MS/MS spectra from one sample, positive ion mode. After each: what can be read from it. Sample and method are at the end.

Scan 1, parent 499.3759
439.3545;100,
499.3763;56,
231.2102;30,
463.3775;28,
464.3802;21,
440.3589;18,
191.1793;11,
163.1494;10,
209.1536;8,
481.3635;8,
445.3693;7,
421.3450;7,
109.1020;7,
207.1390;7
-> Ion formula C32H51O4+; adduct and structure open. Class: Prenol lipids. (p = 0.99). It comes off at 12.7 min.
Fragment ions: m/z 499.3763 precursor; m/z 481.3635 C32H49O3+; m/z 439.3545 C30H47O2+; m/z 421.3450 C30H45O+; m/z 231.2102 C17H27+

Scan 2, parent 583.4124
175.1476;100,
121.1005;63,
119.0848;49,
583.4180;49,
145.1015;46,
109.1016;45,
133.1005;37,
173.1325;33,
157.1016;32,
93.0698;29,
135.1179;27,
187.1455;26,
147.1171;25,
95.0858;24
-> Ion formula C40H55O3+; adduct and structure open. This ion alone may not settle the call. (p = 0.98). It comes off at 12.8 min.
Fragment ions: m/z 175.1476 C13H19+; m/z 119.0848 C9H11+; m/z 93.0698 C7H9+

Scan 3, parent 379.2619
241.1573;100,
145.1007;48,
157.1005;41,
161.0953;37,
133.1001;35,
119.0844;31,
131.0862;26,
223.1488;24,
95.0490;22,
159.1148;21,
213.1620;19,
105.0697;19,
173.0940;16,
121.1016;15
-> Ion formula C26H35O2+; adduct and structure open. Class: Prenol lipids. (p = 0.96). It comes off at 12.8 min.
Fragment ions: m/z 241.1573 C17H21O+; m/z 213.1620 C16H21+; m/z 173.0940 C12H13O+; m/z 161.0953 C11H13O+; m/z 159.1148 C12H15+; m/z 157.1005 C12H13+; m/z 145.1007 C11H13+; m/z 119.0844 C9H11+; m/z 105.0697 C8H9+; m/z 95.0490 C6H7O+

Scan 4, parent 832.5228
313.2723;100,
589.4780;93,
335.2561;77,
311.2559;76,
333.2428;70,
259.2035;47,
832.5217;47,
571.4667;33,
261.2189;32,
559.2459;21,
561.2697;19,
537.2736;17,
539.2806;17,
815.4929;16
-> Level 3: SQDG 16:1_18:3 | C43H74O12S | [M+NH4]+. Chain lengths come from the fragments; sn-positions and double-bond positions are open. It comes off at 12.8 min.
Fragment ions: m/z 832.5217 precursor; m/z 815.4929 C43H75O12S+; m/z 571.4667 C37H63O4+; m/z 561.2697 C27H45O10S+; m/z 539.2806 C28H43O10+; m/z 537.2736 C24H43NO12+•; m/z 335.2561 C21H35O3+; m/z 333.2428 C18H37O3S+; m/z 313.2723 C19H37O3+; m/z 311.2559 C19H35O3+; m/z 261.2189 C18H29O+; m/z 259.2035 C18H27O+

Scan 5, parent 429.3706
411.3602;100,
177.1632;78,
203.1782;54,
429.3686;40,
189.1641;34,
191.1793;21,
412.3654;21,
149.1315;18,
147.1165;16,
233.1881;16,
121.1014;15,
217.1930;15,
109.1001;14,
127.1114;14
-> Ion formula C29H49O2+; adduct and structure open. (p = 1.00). It comes off at 13.0 min.
Fragment ions: m/z 429.3686 precursor; m/z 411.3602 C29H47O+; m/z 233.1881 C16H25O+; m/z 217.1930 C16H25+; m/z 203.1782 C15H23+; m/z 177.1632 C13H21+; m/z 127.1114 C8H15O+; m/z 109.1001 C8H13+

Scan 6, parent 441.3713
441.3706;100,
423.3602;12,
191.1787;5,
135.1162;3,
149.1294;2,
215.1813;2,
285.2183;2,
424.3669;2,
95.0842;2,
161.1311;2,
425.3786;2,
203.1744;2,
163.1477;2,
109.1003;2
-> Ion formula C30H49O2+; adduct and structure open. Class: Prenol lipids. (p = 1.00). It comes off at 13.0 min.
Fragment ions: m/z 441.3706 precursor; m/z 424.3669 C30H48O+•; m/z 423.3602 C30H47O+; m/z 285.2183 C20H29O+; m/z 191.1787 C14H23+; m/z 163.1477 C12H19+; m/z 109.1003 C8H13+; m/z 95.0842 C7H11+

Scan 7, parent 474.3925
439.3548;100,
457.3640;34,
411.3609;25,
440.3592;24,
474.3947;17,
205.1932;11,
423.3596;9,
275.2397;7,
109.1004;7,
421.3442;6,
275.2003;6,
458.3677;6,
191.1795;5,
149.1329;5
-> Ion formula C30H52NO3+; adduct and structure open. (p = 1.00). It comes off at 13.2 min.
Fragment ions: m/z 474.3947 precursor; m/z 457.3640 C30H49O3+; m/z 439.3548 C30H47O2+; m/z 421.3442 C30H45O+; m/z 411.3609 C29H47O+; m/z 205.1932 C15H25+; m/z 109.1004 C8H13+

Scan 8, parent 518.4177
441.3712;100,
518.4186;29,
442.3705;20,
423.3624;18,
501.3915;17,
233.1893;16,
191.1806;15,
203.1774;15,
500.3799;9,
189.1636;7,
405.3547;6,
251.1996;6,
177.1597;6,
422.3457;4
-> Ion formula C32H56NO4+; adduct and structure open. (p = 0.93). It comes off at 13.2 min.
Fragment ions: m/z 518.4186 precursor; m/z 501.3915 C32H53O4+; m/z 441.3712 C30H49O2+; m/z 251.1996 C16H27O2+; m/z 233.1893 C16H25O+; m/z 203.1774 C15H23+

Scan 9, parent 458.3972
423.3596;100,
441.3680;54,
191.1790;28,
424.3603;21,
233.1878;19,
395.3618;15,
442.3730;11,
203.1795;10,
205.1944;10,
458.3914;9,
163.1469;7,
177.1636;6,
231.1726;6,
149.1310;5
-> C30H52NO2+; most likely C30H48O2 as [M+NH4]+. No structure assigned. (p = 0.97). It comes off at 13.3 min.
Fragment ions: m/z 458.3914 precursor; m/z 441.3680 C30H49O2+; m/z 423.3596 C30H47O+; m/z 233.1878 C16H25O+; m/z 231.1726 C16H23O+; m/z 205.1944 C15H25+; m/z 191.1790 C14H23+; m/z 163.1469 C12H19+

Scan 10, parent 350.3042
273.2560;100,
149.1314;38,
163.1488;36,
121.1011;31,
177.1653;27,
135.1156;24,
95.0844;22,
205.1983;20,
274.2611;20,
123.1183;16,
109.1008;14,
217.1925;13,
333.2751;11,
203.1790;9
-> C22H40NO2+; most likely C22H36O2 as [M+NH4]+. No structure assigned. Class: Prenol lipids. (p = 0.92). It comes off at 13.4 min.
Fragment ions: m/z 333.2751 C22H37O2+; m/z 273.2560 C20H33+; m/z 217.1925 C16H25+; m/z 203.1790 C15H23+; m/z 109.1008 C8H13+; m/z 95.0844 C7H11+

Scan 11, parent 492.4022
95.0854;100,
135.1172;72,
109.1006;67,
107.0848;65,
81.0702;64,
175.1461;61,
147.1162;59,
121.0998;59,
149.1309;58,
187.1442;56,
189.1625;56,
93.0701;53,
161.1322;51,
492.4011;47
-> Ion formula C30H54NO4+; adduct and structure open. Class: Prenol lipids. (p = 0.95). It comes off at 13.4 min.
Fragment ions: m/z 492.4011 precursor; m/z 189.1625 C14H21+; m/z 175.1461 C13H19+; m/z 109.1006 C8H13+; m/z 107.0848 C8H11+; m/z 95.0854 C7H11+; m/z 93.0701 C7H9+; m/z 81.0702 C6H9+

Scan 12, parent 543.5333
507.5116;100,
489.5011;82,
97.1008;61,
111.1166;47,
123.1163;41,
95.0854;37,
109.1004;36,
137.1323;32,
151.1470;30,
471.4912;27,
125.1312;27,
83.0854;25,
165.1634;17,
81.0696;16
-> Ion formula C34H71O4+; adduct and structure open. Class: Fatty Acyls. (p = 0.99). It comes off at 13.5 min.
Fragment ions: m/z 507.5116 C34H67O2+; m/z 489.5011 C34H65O+; m/z 471.4912 C34H63+; m/z 165.1634 C12H21+; m/z 151.1470 C11H19+; m/z 137.1323 C10H17+; m/z 125.1312 C9H17+; m/z 123.1163 C9H15+; m/z 111.1166 C8H15+; m/z 109.1004 C8H13+; m/z 97.1008 C7H13+; m/z 95.0854 C7H11+; m/z 83.0854 C6H11+; m/z 81.0696 C6H9+

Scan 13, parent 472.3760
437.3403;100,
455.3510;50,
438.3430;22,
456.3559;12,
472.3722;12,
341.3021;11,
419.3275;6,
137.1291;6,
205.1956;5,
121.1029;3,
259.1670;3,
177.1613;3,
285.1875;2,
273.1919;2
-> C30H50NO3+; most likely C30H46O3 as [M+NH4]+. No structure assigned. (p = 0.93). It comes off at 13.5 min.
Fragment ions: m/z 472.3722 precursor; m/z 455.3510 C30H47O3+; m/z 437.3403 C30H45O2+; m/z 419.3275 C30H43O+; m/z 341.3021 C21H41O3+

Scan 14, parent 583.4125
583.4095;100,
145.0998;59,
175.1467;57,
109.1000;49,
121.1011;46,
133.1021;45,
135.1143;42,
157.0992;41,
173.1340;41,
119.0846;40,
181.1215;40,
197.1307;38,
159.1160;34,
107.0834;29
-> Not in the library, but it fragments like Antheraxanthin (CC(C=CC=C(C)C=CC1=C(C)CC(O)CC1(C)C)=CC=CC=C(C)C=CC=C(C)C=CC12OC1(C)CC(O)CC2(C)C) offset by -2.0157 = -H2. That gives C40H54O3 ([M+H]+). Treat the relationship as a lead only. It comes off at 13.6 min.
Fragment ions: m/z 583.4095 precursor; m/z 197.1307 C15H17+; m/z 175.1467 C13H19+; m/z 159.1160 C12H15+; m/z 157.0992 C12H13+; m/z 145.0998 C11H13+; m/z 119.0846 C9H11+; m/z 109.1000 C8H13+

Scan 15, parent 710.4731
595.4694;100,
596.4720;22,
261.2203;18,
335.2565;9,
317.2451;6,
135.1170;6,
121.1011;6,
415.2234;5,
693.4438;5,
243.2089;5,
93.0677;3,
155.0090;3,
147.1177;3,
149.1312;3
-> Ion formula C39H69NO8P+; adduct and structure open. Class: Glycerophospholipids. (p = 0.92). It comes off at 13.6 min.
Fragment ions: m/z 693.4438 C39H66O8P+; m/z 595.4694 C35H66NO4P+•; m/z 415.2234 C21H36O6P+; m/z 335.2565 C21H35O3+; m/z 317.2451 C21H33O2+; m/z 261.2203 C18H29O+; m/z 243.2089 C18H27+

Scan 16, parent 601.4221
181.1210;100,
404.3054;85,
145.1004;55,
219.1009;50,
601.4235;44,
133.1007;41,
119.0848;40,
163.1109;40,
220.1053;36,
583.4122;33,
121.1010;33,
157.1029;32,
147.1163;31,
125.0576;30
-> Ion formula C40H57O4+; adduct and structure open. Class: Prenol lipids. (p = 1.00). It comes off at 13.7 min.
Fragment ions: m/z 601.4235 precursor; m/z 583.4122 C40H55O3+; m/z 404.3054 C29H40O+•; m/z 219.1009 C13H15O3+; m/z 181.1210 C11H17O2+; m/z 163.1109 C11H15O+; m/z 145.1004 C11H13+; m/z 119.0848 C9H11+

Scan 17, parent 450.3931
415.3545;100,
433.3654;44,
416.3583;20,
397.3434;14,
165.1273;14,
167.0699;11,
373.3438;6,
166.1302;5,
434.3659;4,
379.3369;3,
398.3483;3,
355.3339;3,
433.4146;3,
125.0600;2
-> C28H52NO3+; most likely C28H48O3 as [M+NH4]+. No structure assigned. (p = 0.97). It comes off at 13.7 min.
Fragment ions: m/z 433.3654 C28H49O3+; m/z 415.3545 C28H47O2+; m/z 397.3434 C28H45O+; m/z 373.3438 C26H45O+; m/z 167.0699 C9H11O3+

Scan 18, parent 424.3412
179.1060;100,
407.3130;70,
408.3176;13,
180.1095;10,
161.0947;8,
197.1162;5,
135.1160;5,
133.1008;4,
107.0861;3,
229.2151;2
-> Tentative composition C25H46NO4+. (p = 0.85). It comes off at 13.8 min.
Fragment ions: m/z 407.3130 C25H43O4+; m/z 197.1162 C11H17O3+; m/z 179.1060 C11H15O2+; m/z 161.0947 C11H13O+

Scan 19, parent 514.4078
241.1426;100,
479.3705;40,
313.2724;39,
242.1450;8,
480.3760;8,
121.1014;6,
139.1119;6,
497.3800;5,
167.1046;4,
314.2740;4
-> Ion formula C29H56NO6+; adduct and structure open. (p = 0.99). It comes off at 13.9 min.
Fragment ions: m/z 497.3800 C29H53O6+; m/z 479.3705 C29H51O5+; m/z 313.2724 C19H37O3+; m/z 241.1426 C13H21O4+; m/z 167.1046 C10H15O2+

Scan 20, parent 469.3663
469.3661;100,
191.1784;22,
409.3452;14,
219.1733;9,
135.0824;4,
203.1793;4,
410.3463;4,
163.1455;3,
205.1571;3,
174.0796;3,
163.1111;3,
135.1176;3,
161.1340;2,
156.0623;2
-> C31H49O3+; most likely C31H48O3 as [M+H]+. No structure assigned. (p = 0.92). It comes off at 13.9 min.
Fragment ions: m/z 469.3661 precursor; m/z 409.3452 C29H45O+; m/z 219.1733 C15H23O+; m/z 205.1571 C14H21O+; m/z 191.1784 C14H23+; m/z 163.1111 C11H15O+

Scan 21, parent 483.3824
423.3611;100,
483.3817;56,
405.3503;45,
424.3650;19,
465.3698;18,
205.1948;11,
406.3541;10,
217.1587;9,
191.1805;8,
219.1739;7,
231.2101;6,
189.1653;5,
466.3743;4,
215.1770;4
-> C32H51O3+; most likely C32H50O3 as [M+H]+. No structure assigned. Class: Prenol lipids. (p = 0.90). It comes off at 14.0 min.
Fragment ions: m/z 483.3817 precursor; m/z 465.3698 C32H49O2+; m/z 423.3611 C30H47O+; m/z 405.3503 C30H45+; m/z 231.2101 C17H27+; m/z 219.1739 C15H23O+

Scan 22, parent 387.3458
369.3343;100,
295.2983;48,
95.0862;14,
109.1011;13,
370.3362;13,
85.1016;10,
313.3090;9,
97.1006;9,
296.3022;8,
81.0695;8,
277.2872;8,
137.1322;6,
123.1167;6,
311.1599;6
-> Ion formula C23H47O4+; adduct and structure open. Class: Glycerolipids. (p = 1.00). It comes off at 14.1 min.
Fragment ions: m/z 369.3343 C23H45O3+; m/z 313.3090 C20H41O2+; m/z 295.2983 C20H39O+; m/z 277.2872 C20H37+; m/z 137.1322 C10H17+; m/z 123.1167 C9H15+; m/z 109.1011 C8H13+; m/z 97.1006 C7H13+; m/z 81.0695 C6H9+

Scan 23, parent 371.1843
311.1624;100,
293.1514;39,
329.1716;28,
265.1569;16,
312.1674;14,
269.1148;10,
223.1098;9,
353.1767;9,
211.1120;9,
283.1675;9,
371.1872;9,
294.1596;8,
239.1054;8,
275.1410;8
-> Ion formula C22H27O5+; adduct and structure open. (p = 1.00). It comes off at 14.1 min.
Fragment ions: m/z 329.1716 C20H25O4+; m/z 311.1624 C20H23O3+; m/z 293.1514 C20H21O2+; m/z 283.1675 C19H23O2+; m/z 275.1410 C20H19O+; m/z 269.1148 C17H17O3+; m/z 265.1569 C19H21O+; m/z 239.1054 C16H15O2+; m/z 223.1098 C16H15O+

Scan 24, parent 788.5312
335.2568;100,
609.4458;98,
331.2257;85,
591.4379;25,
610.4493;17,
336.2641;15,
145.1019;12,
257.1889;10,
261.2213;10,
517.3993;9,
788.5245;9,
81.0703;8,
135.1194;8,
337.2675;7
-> Fragments are those of a monogalactosyldiacylglycerol. Mass fits MGDG 18:3_18:5, C45H70O10, as [M+NH4]+. It comes off at 14.1 min.
Fragment ions: m/z 788.5245 precursor; m/z 609.4458 C39H61O5+; m/z 591.4379 C39H59O4+; m/z 517.3993 C36H53O2+; m/z 335.2568 C21H35O3+; m/z 331.2257 C21H31O3+; m/z 257.1889 C18H25O+

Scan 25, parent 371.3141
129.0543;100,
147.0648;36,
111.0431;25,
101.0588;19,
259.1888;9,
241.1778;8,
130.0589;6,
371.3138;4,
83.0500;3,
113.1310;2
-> Neutral formula C22H42O4 ([M+H]+); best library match Di(2-ethylhexyl) adipate, SMILES CCCCC(CC)COC(=O)CCCCC(=O)OCC(CC)CCCC. Stereochemistry is not determined. Compound class: Lipids and lipid-like molecules > Fatty Acyls. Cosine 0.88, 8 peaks. It comes off at 14.3 min.
Fragment ions: m/z 371.3138 precursor; m/z 259.1888 C14H27O4+ (*OC(=O)CCCCC(=O)OCC(CC)CCCC); m/z 241.1778 C14H25O3+ (*C(=O)CCCCC(=O)OCC(CC)CCCC); m/z 147.0648 C6H11O4+; m/z 129.0543 C6H9O3+; m/z 111.0431 C6H7O2+; m/z 101.0588 C5H9O2+

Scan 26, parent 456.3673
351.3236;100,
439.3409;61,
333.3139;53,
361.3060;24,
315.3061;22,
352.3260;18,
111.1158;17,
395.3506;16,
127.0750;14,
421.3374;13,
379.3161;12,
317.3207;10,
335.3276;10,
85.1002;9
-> C26H50NO5+; most likely C26H46O5 as [M+NH4]+. No structure assigned. (p = 0.95). It comes off at 14.4 min.
Fragment ions: m/z 395.3506 C25H47O3+; m/z 379.3161 C24H43O3+; m/z 361.3060 C24H41O2+; m/z 351.3236 C23H43O2+; m/z 335.3276 C23H43O+; m/z 333.3139 C23H41O+; m/z 127.0750 C7H11O2+; m/z 111.1158 C8H15+; m/z 85.1002 C6H13+
Ranked candidates for C26H46O5 [M+NH4]+: CCCCCCCCCCCCCCCCCC=C1CC(CO)(COC(C)=O)OC1=O: 0.46; not listed: 0.54

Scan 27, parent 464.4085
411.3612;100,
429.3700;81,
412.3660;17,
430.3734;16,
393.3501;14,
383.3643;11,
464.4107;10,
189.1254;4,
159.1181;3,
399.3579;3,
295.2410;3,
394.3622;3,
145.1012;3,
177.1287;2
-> C29H54NO3+; most likely C29H50O3 as [M+NH4]+. No structure assigned. (p = 0.96). It comes off at 14.4 min.
Fragment ions: m/z 464.4107 precursor; m/z 429.3700 C29H49O2+; m/z 411.3612 C29H47O+; m/z 393.3501 C29H45+; m/z 383.3643 C28H47+

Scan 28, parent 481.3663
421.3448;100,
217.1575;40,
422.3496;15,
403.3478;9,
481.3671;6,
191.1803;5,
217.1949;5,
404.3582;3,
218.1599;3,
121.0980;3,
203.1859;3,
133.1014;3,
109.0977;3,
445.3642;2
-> Ion formula C32H49O3+; adduct and structure open. Class: Prenol lipids. (p = 0.91). It comes off at 14.5 min.
Fragment ions: m/z 481.3671 precursor; m/z 421.3448 C30H45O+; m/z 217.1575 C15H21O+

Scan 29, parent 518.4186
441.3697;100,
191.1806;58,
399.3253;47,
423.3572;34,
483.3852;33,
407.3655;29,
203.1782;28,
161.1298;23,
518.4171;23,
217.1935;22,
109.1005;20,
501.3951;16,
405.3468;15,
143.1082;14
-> C32H56NO4+; most likely C32H52O4 as [M+NH4]+. No structure assigned. (p = 0.95). It comes off at 14.5 min.
Fragment ions: m/z 518.4171 precursor; m/z 441.3697 C30H49O2+; m/z 423.3572 C30H47O+; m/z 407.3655 C30H47+; m/z 405.3468 C30H45+; m/z 217.1935 C16H25+; m/z 203.1782 C15H23+; m/z 109.1005 C8H13+

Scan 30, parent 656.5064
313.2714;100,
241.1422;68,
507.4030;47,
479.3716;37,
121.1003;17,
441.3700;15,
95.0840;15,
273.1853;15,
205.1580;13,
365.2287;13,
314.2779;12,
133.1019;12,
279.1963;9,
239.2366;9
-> Ion formula C37H70NO8+; adduct and structure open. (p = 0.99). It comes off at 14.5 min.
Fragment ions: m/z 479.3716 C29H51O5+; m/z 313.2714 C19H37O3+; m/z 241.1422 C13H21O4+; m/z 205.1580 C14H21O+; m/z 95.0840 C7H11+

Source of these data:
Organism: Euphorbia lagascae
Mass spectrometer: maXis
Setting: botanical garden greenhouse
Extract: ethyl acetate then acetonitrile
Material: whole plant, pooled specimens
Method: LC-MS/MS reverse phase C18, ESI positive, qTOF maXis II
Title: Metabolomic profiles of 43 Euphorbia species
